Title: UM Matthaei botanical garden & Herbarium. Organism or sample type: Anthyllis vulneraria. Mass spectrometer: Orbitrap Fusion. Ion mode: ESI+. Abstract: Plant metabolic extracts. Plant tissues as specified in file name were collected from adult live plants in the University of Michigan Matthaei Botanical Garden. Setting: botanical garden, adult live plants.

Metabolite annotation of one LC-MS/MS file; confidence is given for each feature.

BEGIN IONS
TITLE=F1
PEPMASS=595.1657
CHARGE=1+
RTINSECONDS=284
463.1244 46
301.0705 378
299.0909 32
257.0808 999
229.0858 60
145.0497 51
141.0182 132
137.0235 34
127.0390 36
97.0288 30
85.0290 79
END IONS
Composition C27H31O15+; not identified further. Estimated probability 0.99.
Annotated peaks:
- 85.0290 = C4H5O2+
- 141.0182 = C6H5O4+
- 229.0858 = C14H13O3+
- 257.0808 = C15H13O4+
- 301.0705 = C16H13O6+
- 463.1244 = C22H23O11+

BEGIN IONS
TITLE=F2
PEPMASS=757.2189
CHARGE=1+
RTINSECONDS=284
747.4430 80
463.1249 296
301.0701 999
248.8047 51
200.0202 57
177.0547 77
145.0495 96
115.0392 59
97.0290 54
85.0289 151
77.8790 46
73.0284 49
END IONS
Composition C33H41O20+; not identified further. Class: Flavonoids. Estimated probability 1.00.
Annotated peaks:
- 73.0284 = C3H5O2+
- 85.0289 = C4H5O2+
- 97.0290 = C5H5O2+
- 115.0392 = C5H7O3+
- 177.0547 = C10H9O3+
- 301.0701 = C16H13O6+
- 463.1249 = C22H23O11+

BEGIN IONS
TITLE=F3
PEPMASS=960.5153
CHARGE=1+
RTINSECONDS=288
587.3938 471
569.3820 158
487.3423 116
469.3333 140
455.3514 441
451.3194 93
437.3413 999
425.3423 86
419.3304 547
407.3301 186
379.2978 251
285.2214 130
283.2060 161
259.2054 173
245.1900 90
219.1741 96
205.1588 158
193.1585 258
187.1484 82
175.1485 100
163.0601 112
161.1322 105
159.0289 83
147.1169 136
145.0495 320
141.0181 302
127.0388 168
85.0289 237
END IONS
Ion C47H78NO19+, likely [M+NH4]+ of C47H74O19; structure open. Class: Prenol lipids. Estimated probability 0.98.
Annotated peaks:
- 85.0289 = C4H5O2+
- 127.0388 = C6H7O3+
- 141.0181 = C6H5O4+
- 147.1169 = C11H15+
- 159.0289 = C6H7O5+
- 161.1322 = C12H17+
- 163.0601 = C6H11O5+
- 175.1485 = C13H19+
- 187.1484 = C14H19+
- 193.1585 = C13H21O+
- 205.1588 = C14H21O+
- 219.1741 = C15H23O+
- 245.1900 = C17H25O+
- 259.2054 = C18H27O+
- 283.2060 = C20H27O+
- 285.2214 = C20H29O+
- 407.3301 = C29H43O+
- 419.3304 = C30H43O+
- 425.3423 = C29H45O2+
- 437.3413 = C30H45O2+
- 451.3194 = C30H43O3+
- 455.3514 = C30H47O3+
- 469.3333 = C30H45O4+
- 487.3423 = C30H47O5+
- 569.3820 = C35H53O6+
- 587.3938 = C35H55O7+

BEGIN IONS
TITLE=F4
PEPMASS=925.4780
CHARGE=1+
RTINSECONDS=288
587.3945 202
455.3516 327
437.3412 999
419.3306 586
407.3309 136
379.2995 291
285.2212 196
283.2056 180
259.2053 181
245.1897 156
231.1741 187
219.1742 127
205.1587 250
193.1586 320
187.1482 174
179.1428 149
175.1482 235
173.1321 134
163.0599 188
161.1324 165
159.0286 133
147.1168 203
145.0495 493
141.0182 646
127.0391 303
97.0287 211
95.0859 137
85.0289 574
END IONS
Composition C47H73O18+; not identified further. Estimated probability 0.96.
Annotated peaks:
- 85.0289 = C4H5O2+
- 95.0859 = C7H11+
- 97.0287 = C5H5O2+
- 127.0391 = C6H7O3+
- 141.0182 = C6H5O4+
- 147.1168 = C11H15+
- 159.0286 = C6H7O5+
- 161.1324 = C12H17+
- 163.0599 = C6H11O5+
- 173.1321 = C13H17+
- 175.1482 = C13H19+
- 179.1428 = C12H19O+
- 187.1482 = C14H19+
- 193.1586 = C13H21O+
- 205.1587 = C14H21O+
- 219.1742 = C15H23O+
- 231.1741 = C16H23O+
- 245.1897 = C17H25O+
- 259.2053 = C18H27O+
- 283.2056 = C20H27O+
- 285.2212 = C20H29O+
- 379.2995 = C27H39O+
- 407.3309 = C29H43O+
- 419.3306 = C30H43O+
- 437.3412 = C30H45O2+
- 455.3516 = C30H47O3+
- 587.3945 = C35H55O7+

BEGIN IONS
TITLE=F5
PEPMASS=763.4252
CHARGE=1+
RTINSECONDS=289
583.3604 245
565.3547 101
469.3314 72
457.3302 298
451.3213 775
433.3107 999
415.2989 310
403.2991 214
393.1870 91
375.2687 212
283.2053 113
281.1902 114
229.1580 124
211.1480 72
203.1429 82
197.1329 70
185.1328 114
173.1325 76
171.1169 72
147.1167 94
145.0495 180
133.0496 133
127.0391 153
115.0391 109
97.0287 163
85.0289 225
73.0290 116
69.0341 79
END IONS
Composition C41H63O13+; not identified further. Estimated probability 0.99.
Annotated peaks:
- 69.0341 = C4H5O+
- 73.0290 = C3H5O2+
- 85.0289 = C4H5O2+
- 97.0287 = C5H5O2+
- 115.0391 = C5H7O3+
- 127.0391 = C6H7O3+
- 133.0496 = C5H9O4+
- 147.1167 = C11H15+
- 171.1169 = C13H15+
- 173.1325 = C13H17+
- 185.1328 = C14H17+
- 197.1329 = C15H17+
- 203.1429 = C14H19O+
- 211.1480 = C16H19+
- 229.1580 = C16H21O+
- 281.1902 = C20H25O+
- 283.2053 = C20H27O+
- 375.2687 = C27H35O+
- 393.1870 = C28H25O2+
- 403.2991 = C29H39O+
- 415.2989 = C30H39O+
- 433.3107 = C30H41O2+
- 451.3213 = C30H43O3+
- 457.3302 = C29H45O4+
- 469.3314 = C30H45O4+
- 565.3547 = C35H49O6+

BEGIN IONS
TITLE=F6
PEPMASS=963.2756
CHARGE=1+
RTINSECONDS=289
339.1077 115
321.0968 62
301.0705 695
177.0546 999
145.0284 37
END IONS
Composition C44H51O24+; not identified further. Class: Flavonoids. Estimated probability 0.96.
Annotated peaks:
- 177.0546 = C10H9O3+
- 301.0705 = C16H13O6+
- 321.0968 = C16H17O7+
- 339.1077 = C16H19O8+

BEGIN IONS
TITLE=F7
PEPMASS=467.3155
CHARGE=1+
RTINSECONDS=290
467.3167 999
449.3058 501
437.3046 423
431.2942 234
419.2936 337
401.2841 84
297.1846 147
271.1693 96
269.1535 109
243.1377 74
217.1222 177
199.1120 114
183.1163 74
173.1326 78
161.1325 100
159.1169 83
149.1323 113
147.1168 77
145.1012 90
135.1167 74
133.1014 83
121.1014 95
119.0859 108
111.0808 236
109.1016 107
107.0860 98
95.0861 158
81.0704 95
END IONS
Composition C30H43O4+; not identified further. Estimated probability 1.00.
Annotated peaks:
- 81.0704 = C6H9+
- 95.0861 = C7H11+
- 107.0860 = C8H11+
- 109.1016 = C8H13+
- 111.0808 = C7H11O+
- 119.0859 = C9H11+
- 121.1014 = C9H13+
- 133.1014 = C10H13+
- 135.1167 = C10H15+
- 145.1012 = C11H13+
- 147.1168 = C11H15+
- 149.1323 = C11H17+
- 159.1169 = C12H15+
- 161.1325 = C12H17+
- 173.1326 = C13H17+
- 183.1163 = C14H15+
- 199.1120 = C14H15O+
- 217.1222 = C14H17O2+
- 243.1377 = C16H19O2+
- 269.1535 = C18H21O2+
- 271.1693 = C18H23O2+
- 297.1846 = C20H25O2+
- 401.2841 = C29H37O+ (loss of CH6O3)
- 419.2936 = C29H39O2+ (loss of CH4O2)
- 431.2942 = C30H39O2+ (loss of 2 H2O)
- 437.3046 = C29H41O3+ (loss of CH2O)
- 449.3058 = C30H41O3+ (loss of H2O)
- 467.3167 = C30H43O4+ precursor

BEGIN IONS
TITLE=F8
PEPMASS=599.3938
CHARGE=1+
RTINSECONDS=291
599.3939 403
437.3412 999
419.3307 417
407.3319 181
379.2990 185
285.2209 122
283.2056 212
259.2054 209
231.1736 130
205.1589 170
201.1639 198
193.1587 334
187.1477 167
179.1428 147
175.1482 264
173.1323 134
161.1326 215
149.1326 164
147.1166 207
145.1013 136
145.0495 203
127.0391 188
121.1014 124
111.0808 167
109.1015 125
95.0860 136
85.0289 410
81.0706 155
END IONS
Composition C36H55O7+; not identified further. Estimated probability 0.98.
Annotated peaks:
- 81.0706 = C6H9+
- 85.0289 = C4H5O2+
- 95.0860 = C7H11+
- 109.1015 = C8H13+
- 111.0808 = C7H11O+
- 121.1014 = C9H13+
- 127.0391 = C6H7O3+
- 145.1013 = C11H13+
- 147.1166 = C11H15+
- 149.1326 = C11H17+
- 161.1326 = C12H17+
- 173.1323 = C13H17+
- 175.1482 = C13H19+
- 179.1428 = C12H19O+
- 187.1477 = C14H19+
- 193.1587 = C13H21O+
- 201.1639 = C15H21+
- 205.1589 = C14H21O+
- 259.2054 = C18H27O+
- 283.2056 = C20H27O+
- 285.2209 = C20H29O+
- 379.2990 = C27H39O+
- 407.3319 = C29H43O+
- 419.3307 = C30H43O+
- 437.3412 = C30H45O2+
- 599.3939 = C36H55O7+ precursor

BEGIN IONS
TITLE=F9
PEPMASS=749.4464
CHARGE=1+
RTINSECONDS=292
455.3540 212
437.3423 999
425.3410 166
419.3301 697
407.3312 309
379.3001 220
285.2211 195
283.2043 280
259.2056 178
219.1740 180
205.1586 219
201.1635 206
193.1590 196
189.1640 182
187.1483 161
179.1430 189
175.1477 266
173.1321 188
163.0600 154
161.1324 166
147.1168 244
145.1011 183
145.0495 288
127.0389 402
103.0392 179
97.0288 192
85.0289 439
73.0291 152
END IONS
Composition C41H65O12+; not identified further. Class: Prenol lipids. Estimated probability 0.99.
Annotated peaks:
- 73.0291 = C3H5O2+
- 85.0289 = C4H5O2+
- 97.0288 = C5H5O2+
- 103.0392 = C4H7O3+
- 127.0389 = C6H7O3+
- 145.1011 = C11H13+
- 147.1168 = C11H15+
- 161.1324 = C12H17+
- 163.0600 = C6H11O5+
- 173.1321 = C13H17+
- 175.1477 = C13H19+
- 179.1430 = C12H19O+
- 187.1483 = C14H19+
- 189.1640 = C14H21+
- 193.1590 = C13H21O+
- 201.1635 = C15H21+
- 205.1586 = C14H21O+
- 219.1740 = C15H23O+
- 259.2056 = C18H27O+
- 285.2211 = C20H29O+
- 379.3001 = C27H39O+
- 407.3312 = C29H43O+
- 419.3301 = C30H43O+
- 425.3410 = C29H45O2+
- 437.3423 = C30H45O2+
- 455.3540 = C30H47O3+

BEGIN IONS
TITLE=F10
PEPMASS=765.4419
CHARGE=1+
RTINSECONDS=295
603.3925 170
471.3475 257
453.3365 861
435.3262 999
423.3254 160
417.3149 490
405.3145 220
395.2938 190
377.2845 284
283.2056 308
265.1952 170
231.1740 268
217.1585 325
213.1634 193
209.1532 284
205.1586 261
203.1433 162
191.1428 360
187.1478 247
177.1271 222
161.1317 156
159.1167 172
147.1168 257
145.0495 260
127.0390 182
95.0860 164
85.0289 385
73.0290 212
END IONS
Composition C41H65O13+; not identified further. Estimated probability 1.00.
Annotated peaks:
- 73.0290 = C3H5O2+
- 85.0289 = C4H5O2+
- 95.0860 = C7H11+
- 127.0390 = C6H7O3+
- 147.1168 = C11H15+
- 159.1167 = C12H15+
- 177.1271 = C12H17O+
- 187.1478 = C14H19+
- 191.1428 = C13H19O+
- 203.1433 = C14H19O+
- 205.1586 = C14H21O+
- 209.1532 = C13H21O2+
- 213.1634 = C16H21+
- 217.1585 = C15H21O+
- 231.1740 = C16H23O+
- 265.1952 = C20H25+
- 283.2056 = C20H27O+
- 377.2845 = C27H37O+
- 395.2938 = C27H39O2+
- 405.3145 = C29H41O+
- 417.3149 = C30H41O+
- 423.3254 = C29H43O2+
- 435.3262 = C30H43O2+
- 453.3365 = C30H45O3+
- 471.3475 = C30H47O4+
- 603.3925 = C35H55O8+

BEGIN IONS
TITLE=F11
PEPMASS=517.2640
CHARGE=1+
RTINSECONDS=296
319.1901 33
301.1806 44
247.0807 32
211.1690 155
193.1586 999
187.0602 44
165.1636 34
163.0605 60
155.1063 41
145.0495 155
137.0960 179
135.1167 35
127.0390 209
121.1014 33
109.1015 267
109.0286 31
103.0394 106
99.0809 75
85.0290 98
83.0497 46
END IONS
Composition C25H41O11+; not identified further. Estimated probability 1.00.
Annotated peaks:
- 83.0497 = C5H7O+
- 85.0290 = C4H5O2+
- 99.0809 = C6H11O+
- 103.0394 = C4H7O3+
- 109.1015 = C8H13+
- 127.0390 = C6H7O3+
- 137.0960 = C9H13O+
- 155.1063 = C9H15O2+
- 163.0605 = C6H11O5+
- 187.0602 = C8H11O5+
- 193.1586 = C13H21O+
- 211.1690 = C13H23O2+

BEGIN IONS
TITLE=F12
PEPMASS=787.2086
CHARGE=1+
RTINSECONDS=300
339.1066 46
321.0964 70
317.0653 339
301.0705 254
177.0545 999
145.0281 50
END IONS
Composition C37H39O19+; not identified further. Class: Flavonoids. Estimated probability 0.96.
Annotated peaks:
- 145.0281 = C9H5O2+
- 177.0545 = C10H9O3+
- 301.0705 = C16H13O6+
- 317.0653 = C16H13O7+
- 321.0964 = C16H17O7+
- 339.1066 = C16H19O8+

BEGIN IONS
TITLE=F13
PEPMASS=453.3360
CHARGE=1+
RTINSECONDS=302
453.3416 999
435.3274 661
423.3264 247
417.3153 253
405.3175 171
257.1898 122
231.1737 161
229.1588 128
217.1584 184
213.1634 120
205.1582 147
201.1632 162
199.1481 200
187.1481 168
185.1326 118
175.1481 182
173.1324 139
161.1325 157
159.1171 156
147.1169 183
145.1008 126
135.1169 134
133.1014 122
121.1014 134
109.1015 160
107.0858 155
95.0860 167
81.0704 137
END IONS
No confident match or formula.

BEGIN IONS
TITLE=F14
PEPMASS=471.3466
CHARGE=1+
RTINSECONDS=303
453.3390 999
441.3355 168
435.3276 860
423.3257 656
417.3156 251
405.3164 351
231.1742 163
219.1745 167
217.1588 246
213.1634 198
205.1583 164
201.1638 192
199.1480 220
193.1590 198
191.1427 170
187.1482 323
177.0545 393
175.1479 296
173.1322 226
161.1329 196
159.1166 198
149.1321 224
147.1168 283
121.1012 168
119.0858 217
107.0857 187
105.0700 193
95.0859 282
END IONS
No confident match or formula.

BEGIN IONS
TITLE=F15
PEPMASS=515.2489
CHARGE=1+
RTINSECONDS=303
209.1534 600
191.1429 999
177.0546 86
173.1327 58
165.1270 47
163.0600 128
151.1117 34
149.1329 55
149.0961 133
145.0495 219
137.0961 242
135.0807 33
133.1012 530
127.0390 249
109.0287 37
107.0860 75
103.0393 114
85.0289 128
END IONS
Composition C25H39O11+; not identified further. Class: Saccharolipids. Estimated probability 1.00.
Annotated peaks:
- 85.0289 = C4H5O2+
- 103.0393 = C4H7O3+
- 107.0860 = C8H11+
- 127.0390 = C6H7O3+
- 133.1012 = C10H13+
- 137.0961 = C9H13O+
- 149.0961 = C10H13O+
- 149.1329 = C11H17+
- 163.0600 = C6H11O5+
- 165.1270 = C11H17O+
- 173.1327 = C13H17+
- 177.0546 = C10H9O3+
- 191.1429 = C13H19O+
- 209.1534 = C13H21O2+

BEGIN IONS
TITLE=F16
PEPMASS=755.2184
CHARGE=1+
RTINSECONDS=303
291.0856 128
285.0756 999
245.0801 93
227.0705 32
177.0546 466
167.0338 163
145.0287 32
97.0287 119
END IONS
Composition C37H39O17+; not identified further. Estimated probability 0.99.
Annotated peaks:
- 97.0287 = C5H5O2+
- 167.0338 = C8H7O4+
- 177.0546 = C10H9O3+
- 285.0756 = C16H13O5+
- 291.0856 = C15H15O6+

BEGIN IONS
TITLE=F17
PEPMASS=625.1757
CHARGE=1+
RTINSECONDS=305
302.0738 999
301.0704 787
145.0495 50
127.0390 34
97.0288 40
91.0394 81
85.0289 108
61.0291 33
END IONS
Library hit: COc1cc(O)c2c(=O)c(OC3OC(CO)C(O)C(O)C3OC3OC(CO)C(O)C(O)C3O)c(-c3ccc(O)cc3)oc2c1; C28H32O16; [M+H]+. Regioisomers cannot be ruled out by MS2. (Flavonoids).
Annotated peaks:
- 61.0291 = C2H5O2+
- 85.0289 = C4H5O2+
- 91.0394 = C3H7O3+
- 97.0288 = C5H5O2+
- 127.0390 = C6H7O3+
- 301.0704 = C16H13O6+

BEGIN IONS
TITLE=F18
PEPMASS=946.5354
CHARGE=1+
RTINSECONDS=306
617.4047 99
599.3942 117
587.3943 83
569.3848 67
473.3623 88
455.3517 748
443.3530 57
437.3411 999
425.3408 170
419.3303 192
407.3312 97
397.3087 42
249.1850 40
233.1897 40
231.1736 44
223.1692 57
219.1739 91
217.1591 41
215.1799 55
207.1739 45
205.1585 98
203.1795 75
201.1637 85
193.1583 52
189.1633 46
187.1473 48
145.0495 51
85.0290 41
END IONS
Ion C47H80NO18+, likely [M+NH4]+ of C47H76O18; structure open. Class: Prenol lipids. Estimated probability 0.93.
Annotated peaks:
- 85.0290 = C4H5O2+
- 189.1633 = C14H21+
- 193.1583 = C13H21O+
- 201.1637 = C15H21+
- 203.1795 = C15H23+
- 205.1585 = C14H21O+
- 207.1739 = C14H23O+
- 215.1799 = C16H23+
- 217.1591 = C15H21O+
- 219.1739 = C15H23O+
- 223.1692 = C14H23O2+
- 233.1897 = C16H25O+
- 249.1850 = C16H25O2+
- 407.3312 = C29H43O+
- 419.3303 = C30H43O+
- 425.3408 = C29H45O2+
- 437.3411 = C30H45O2+
- 443.3530 = C29H47O3+
- 455.3517 = C30H47O3+
- 473.3623 = C30H49O4+
- 569.3848 = C35H53O6+
- 587.3943 = C35H55O7+
- 599.3942 = C36H55O7+
- 617.4047 = C36H57O8+

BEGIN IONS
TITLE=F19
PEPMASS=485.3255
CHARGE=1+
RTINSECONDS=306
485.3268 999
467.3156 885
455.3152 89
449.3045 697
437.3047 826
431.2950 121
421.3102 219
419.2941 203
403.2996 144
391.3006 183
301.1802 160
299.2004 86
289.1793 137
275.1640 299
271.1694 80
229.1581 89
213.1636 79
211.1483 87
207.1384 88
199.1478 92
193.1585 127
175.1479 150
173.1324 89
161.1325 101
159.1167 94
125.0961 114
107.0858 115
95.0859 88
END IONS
Composition C30H45O5+; not identified further. Estimated probability 1.00.
Annotated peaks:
- 95.0859 = C7H11+
- 107.0858 = C8H11+
- 125.0961 = C8H13O+
- 159.1167 = C12H15+
- 161.1325 = C12H17+
- 173.1324 = C13H17+
- 175.1479 = C13H19+
- 193.1585 = C13H21O+
- 199.1478 = C15H19+
- 207.1384 = C13H19O2+
- 211.1483 = C16H19+
- 213.1636 = C16H21+
- 229.1581 = C16H21O+
- 271.1694 = C18H23O2+
- 275.1640 = C17H23O3+
- 289.1793 = C18H25O3+
- 299.2004 = C20H27O2+
- 301.1802 = C19H25O3+
- 391.3006 = C28H39O+ (loss of C2H6O4)
- 403.2996 = C29H39O+ (loss of CH6O4)
- 419.2941 = C29H39O2+ (loss of CH6O3)
- 421.3102 = C29H41O2+ (loss of CH2O2 + H2O)
- 431.2950 = C30H39O2+ (loss of 3 H2O)
- 437.3047 = C29H41O3+ (loss of CH4O2)
- 449.3045 = C30H41O3+ (loss of 2 H2O)
- 455.3152 = C29H43O4+ (loss of CH2O)
- 467.3156 = C30H43O4+ (loss of H2O)
- 485.3268 = C30H45O5+ precursor

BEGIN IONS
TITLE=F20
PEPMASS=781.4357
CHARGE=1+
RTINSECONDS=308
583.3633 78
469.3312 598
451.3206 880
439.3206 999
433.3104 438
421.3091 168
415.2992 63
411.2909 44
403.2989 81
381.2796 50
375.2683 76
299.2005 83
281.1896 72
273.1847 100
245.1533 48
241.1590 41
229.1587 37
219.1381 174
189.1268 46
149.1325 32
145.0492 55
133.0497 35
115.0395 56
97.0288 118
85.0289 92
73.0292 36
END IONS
Composition C41H65O14+; not identified further. Estimated probability 0.99.
Annotated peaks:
- 85.0289 = C4H5O2+
- 97.0288 = C5H5O2+
- 115.0395 = C5H7O3+
- 189.1268 = C13H17O+
- 219.1381 = C14H19O2+
- 241.1590 = C17H21O+
- 245.1533 = C16H21O2+
- 273.1847 = C18H25O2+
- 281.1896 = C20H25O+
- 299.2005 = C20H27O2+
- 375.2683 = C27H35O+
- 381.2796 = C26H37O2+
- 403.2989 = C29H39O+
- 411.2909 = C27H39O3+
- 415.2992 = C30H39O+
- 421.3091 = C29H41O2+
- 433.3104 = C30H41O2+
- 439.3206 = C29H43O3+
- 451.3206 = C30H43O3+
- 469.3312 = C30H45O4+
- 583.3633 = C35H51O7+

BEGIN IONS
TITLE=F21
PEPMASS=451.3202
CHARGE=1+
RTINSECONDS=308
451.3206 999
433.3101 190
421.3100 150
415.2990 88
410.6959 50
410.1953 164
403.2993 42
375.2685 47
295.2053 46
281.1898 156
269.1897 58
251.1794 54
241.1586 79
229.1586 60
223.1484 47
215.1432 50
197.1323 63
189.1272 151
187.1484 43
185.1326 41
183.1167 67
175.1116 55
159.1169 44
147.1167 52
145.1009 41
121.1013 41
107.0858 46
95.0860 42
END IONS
Composition C30H43O3+; not identified further. Estimated probability 1.00. Co-elutes with F20, which gives this ion as a fragment: possibly formed in the source.
Annotated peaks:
- 95.0860 = C7H11+
- 107.0858 = C8H11+
- 121.1013 = C9H13+
- 145.1009 = C11H13+
- 147.1167 = C11H15+
- 159.1169 = C12H15+
- 175.1116 = C12H15O+
- 183.1167 = C14H15+
- 185.1326 = C14H17+
- 187.1484 = C14H19+
- 189.1272 = C13H17O+
- 197.1323 = C15H17+
- 215.1432 = C15H19O+
- 223.1484 = C17H19+
- 229.1586 = C16H21O+
- 241.1586 = C17H21O+
- 251.1794 = C19H23+
- 269.1897 = C19H25O+
- 281.1898 = C20H25O+
- 295.2053 = C21H27O+
- 375.2685 = C27H35O+ (loss of C3H8O2)
- 403.2993 = C29H39O+ (loss of CH4O2)
- 415.2990 = C30H39O+ (loss of 2 H2O)
- 421.3100 = C29H41O2+ (loss of CH2O)
- 433.3101 = C30H41O2+ (loss of H2O)
- 451.3206 = C30H43O3+ precursor

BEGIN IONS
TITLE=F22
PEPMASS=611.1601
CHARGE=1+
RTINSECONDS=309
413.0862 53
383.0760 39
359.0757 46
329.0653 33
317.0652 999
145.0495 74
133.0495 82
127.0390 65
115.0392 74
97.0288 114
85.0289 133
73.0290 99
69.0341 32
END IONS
Composition C27H31O16+; not identified further. Class: Flavonoids. Estimated probability 0.99.
Annotated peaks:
- 73.0290 = C3H5O2+
- 85.0289 = C4H5O2+
- 97.0288 = C5H5O2+
- 115.0392 = C5H7O3+
- 127.0390 = C6H7O3+
- 133.0495 = C5H9O4+
- 317.0652 = C16H13O7+
- 359.0757 = C18H15O8+
- 413.0862 = C21H17O9+
